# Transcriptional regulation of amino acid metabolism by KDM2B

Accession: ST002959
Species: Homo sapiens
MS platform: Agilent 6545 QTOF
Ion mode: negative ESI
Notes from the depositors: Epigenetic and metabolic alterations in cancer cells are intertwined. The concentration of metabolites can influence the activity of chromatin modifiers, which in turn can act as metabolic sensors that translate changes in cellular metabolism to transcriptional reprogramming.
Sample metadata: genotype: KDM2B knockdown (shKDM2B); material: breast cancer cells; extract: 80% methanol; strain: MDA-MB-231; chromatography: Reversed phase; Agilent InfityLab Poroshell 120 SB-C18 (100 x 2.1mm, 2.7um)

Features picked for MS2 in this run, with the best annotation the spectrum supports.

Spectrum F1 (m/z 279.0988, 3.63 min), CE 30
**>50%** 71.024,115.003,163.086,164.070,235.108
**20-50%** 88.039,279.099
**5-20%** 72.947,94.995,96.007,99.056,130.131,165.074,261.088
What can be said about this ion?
Ion formula C13H15N2O5-; adduct and structure open. Likely class: Carboxylic acids and derivatives.

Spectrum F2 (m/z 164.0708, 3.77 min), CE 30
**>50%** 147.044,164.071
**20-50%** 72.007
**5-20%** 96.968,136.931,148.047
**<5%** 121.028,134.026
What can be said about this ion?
Ion formula C9H10NO2-; adduct and structure open.

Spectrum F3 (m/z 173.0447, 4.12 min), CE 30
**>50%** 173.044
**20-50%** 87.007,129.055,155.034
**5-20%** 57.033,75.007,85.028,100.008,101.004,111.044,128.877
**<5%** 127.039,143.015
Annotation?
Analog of 3-Hydroxyglutaric acid (O=C(O)CC(O)CC(=O)O); mass difference +26.0157, +C2H2. Formula C7H10O5, [M-H]-. The scaffold is a hypothesis.

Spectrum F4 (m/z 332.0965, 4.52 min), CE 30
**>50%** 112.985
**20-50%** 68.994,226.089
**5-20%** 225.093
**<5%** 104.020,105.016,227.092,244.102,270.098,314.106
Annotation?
Ion formula C11H17F3NO7-; adduct and structure open. Likely class: Organooxygen compounds. This ion alone may not settle the call.

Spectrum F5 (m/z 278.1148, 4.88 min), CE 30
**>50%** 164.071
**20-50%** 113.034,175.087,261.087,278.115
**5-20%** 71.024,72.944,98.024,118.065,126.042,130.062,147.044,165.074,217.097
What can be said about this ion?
Ion formula C13H16N3O4-; adduct and structure open. Likely class: Carboxylic acids and derivatives.

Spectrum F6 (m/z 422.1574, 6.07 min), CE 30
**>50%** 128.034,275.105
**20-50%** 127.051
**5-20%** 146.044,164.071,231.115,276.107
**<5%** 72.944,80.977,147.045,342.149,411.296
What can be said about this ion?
Ion C19H24N3O8-, likely [M-H]- of C19H25N3O8; structure open. Likely class: Carboxylic acids and derivatives.
Ranked candidates for C19H25N3O8 [M-H]-: Glu-Glu-Phe, NC(CCC(=O)O)C(=O)NC(CCC(=O)O)C(=O)NC(Cc1ccccc1)C(=O)O (23%); NC(CCC(=O)NC(CCC(=O)O)C(=O)NC(Cc1ccccc1)C(=O)O)C(=O)O (in silico) (6%); something else (71%)

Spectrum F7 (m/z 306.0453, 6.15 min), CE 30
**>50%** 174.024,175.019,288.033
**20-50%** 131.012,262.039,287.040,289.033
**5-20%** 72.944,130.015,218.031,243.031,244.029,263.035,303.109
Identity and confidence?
Formula C8H12F3NO8 ([M-H]-), rings plus double bonds: 2. No structure assigned.

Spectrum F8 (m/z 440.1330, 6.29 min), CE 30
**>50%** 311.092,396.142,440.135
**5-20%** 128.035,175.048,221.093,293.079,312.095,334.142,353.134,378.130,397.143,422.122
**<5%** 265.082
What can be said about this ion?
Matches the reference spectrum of folic acid. Formula C19H19N7O6, ion [M-H]-, structure Nc1nc(=O)c2nc(CNc3ccc(C(=O)NC(CCC(=O)O)C(=O)O)cc3)cnc2[nH]1. A positional isomer or stereoisomer could give the same spectrum. Class: Organic acids and derivatives > Carboxylic acids and derivatives.
